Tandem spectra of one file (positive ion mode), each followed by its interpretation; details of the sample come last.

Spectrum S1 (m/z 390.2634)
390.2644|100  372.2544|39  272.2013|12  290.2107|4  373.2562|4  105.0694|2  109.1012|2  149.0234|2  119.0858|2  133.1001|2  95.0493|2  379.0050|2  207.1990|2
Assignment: C23H36NO4+; most likely C23H35NO4 as [M+H]+. No structure assigned. Elutes at 266 s.
Fragment ions: 390.2644 C23H36NO4+ (precursor); 372.2544 C23H34NO3+ (H2O lost); 290.2107 C18H28NO2+; 272.2013 C18H26NO+; 149.0234 C8H5O3+; 119.0858 C9H11+; 109.1012 C8H13+; 105.0694 C8H9+; 95.0493 C6H7O+

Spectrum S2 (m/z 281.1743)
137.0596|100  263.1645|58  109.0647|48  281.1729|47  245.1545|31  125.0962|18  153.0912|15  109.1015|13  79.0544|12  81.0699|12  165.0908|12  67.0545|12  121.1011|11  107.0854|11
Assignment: The ion is C16H25O4+. Elutes at 266 s.
Fragment ions: 281.1729 C16H25O4+ (precursor); 263.1645 C16H23O3+ (H2O lost); 245.1545 C16H21O2+ (2 H2O lost); 165.0908 C10H13O2+; 153.0912 C9H13O2+; 137.0596 C8H9O2+; 125.0962 C8H13O+; 121.1011 C9H13+; 109.1015 C8H13+; 109.0647 C7H9O+; 107.0854 C8H11+; 81.0699 C6H9+; 79.0544 C6H7+; 67.0545 C5H7+

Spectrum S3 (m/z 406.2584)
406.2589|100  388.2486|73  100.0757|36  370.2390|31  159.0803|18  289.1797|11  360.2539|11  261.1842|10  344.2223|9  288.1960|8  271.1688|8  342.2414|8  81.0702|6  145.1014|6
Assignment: The ion is C23H36NO5+. Elutes at 266 s.
Fragment ions: 406.2589 C23H36NO5+ (precursor); 388.2486 C23H34NO4+ (H2O lost); 360.2539 C22H34NO3+ (CH2O2 lost); 344.2223 C21H30NO3+ (C2H6O2 lost); 289.1797 C18H25O3+; 288.1960 C18H26NO2+; 271.1688 C18H23O2+; 261.1842 C17H25O2+; 159.0803 C11H11O+; 145.1014 C11H13+; 100.0757 C5H10NO+; 81.0702 C6H9+

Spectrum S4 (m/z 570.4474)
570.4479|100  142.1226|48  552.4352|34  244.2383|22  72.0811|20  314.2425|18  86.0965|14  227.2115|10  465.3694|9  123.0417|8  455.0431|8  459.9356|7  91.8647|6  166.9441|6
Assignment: The ion is C31H60N3O6+. Likely class: Fatty Acyls. Elutes at 268 s.
Fragment ions: 570.4479 C31H60N3O6+ (precursor); 465.3694 C27H49N2O4+; 244.2383 C13H30N3O+; 227.2115 C13H27N2O+; 142.1226 C8H16NO+; 86.0965 C5H12N+; 72.0811 C4H10N+

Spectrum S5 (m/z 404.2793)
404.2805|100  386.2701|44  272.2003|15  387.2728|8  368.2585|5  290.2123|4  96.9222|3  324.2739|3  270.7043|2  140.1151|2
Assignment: Ion formula probably C24H38NO4+. Elutes at 276 s.
Fragment ions: 404.2805 C24H38NO4+ (precursor); 386.2701 C24H36NO3+ (H2O lost); 368.2585 C24H34NO2+ (2 H2O lost); 290.2123 C18H28NO2+; 272.2003 C18H26NO+

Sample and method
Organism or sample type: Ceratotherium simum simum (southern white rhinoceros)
Acquired on: Q Exactive
Study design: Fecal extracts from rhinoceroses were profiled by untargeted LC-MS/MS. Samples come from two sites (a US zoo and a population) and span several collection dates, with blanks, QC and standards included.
Sex: female
Method: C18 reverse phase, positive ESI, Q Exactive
Material: feces
Setting: zoo
Extract: methanol-water (1:1)
Latitude and longitude as deposited: 32.88 N, 117.23 W
Health: healthy
Study: SD Zoo - Rhino fecal samples 2019
Accession: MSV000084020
